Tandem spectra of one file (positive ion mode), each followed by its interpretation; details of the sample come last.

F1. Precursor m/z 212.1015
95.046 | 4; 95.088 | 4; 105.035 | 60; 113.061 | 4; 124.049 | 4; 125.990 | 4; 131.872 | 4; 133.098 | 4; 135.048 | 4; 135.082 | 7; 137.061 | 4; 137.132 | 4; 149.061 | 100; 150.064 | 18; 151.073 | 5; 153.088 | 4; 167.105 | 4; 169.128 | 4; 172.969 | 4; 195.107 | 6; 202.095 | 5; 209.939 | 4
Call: No annotation. Observed at 1.9 min.

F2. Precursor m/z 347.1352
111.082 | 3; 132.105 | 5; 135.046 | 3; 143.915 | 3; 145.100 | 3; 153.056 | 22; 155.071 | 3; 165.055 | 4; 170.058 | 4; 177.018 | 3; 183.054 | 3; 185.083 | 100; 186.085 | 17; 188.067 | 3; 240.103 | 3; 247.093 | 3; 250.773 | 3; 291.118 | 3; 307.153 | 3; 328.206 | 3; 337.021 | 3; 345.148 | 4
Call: Ion C15H23O9+, likely [M+H]+ of C15H22O9; structure open. Class: Organooxygen compounds. Estimated probability 0.92. Observed at 2.1 min.

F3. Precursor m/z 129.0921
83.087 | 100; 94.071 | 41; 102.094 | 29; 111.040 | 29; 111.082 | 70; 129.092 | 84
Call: Peaks explained: 111.082 C7H11O+, 83.087 C6H11+. Ion C7H13O2+, likely [M+H]+ of C7H12O2; structure open. Estimated probability 0.92. Observed at 2.1 min.
Structure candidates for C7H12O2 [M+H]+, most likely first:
  2,2,3-trimethylcyclopropane-1-carboxylic acid, CC1C(C(=O)O)C1(C)C (15%)
  2-heptenoic acid, CCCCC=CC(=O)O (8%)
  CC1CCC(=O)OC1C (8%)
  5-propyloxolan-2-one, CCCC1CCC(=O)O1 (7%)
  not listed (62%)

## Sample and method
Organism or sample type: Homo sapiens
MS platform: maXis
Study design: Skin and body-site metabolomes of human volunteers (surfers) sampled at several body sites. Each volunteer was swabbed at up to nine body sites, allowing comparison of metabolite profiles between body sites.
Preparation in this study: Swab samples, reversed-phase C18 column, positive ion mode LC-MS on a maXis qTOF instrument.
Material: skin swab, chest
Method: C18 column, positive mode, maXis
Data set: Surferbiome Morocco
Keywords: surferbiome, americangut
Repository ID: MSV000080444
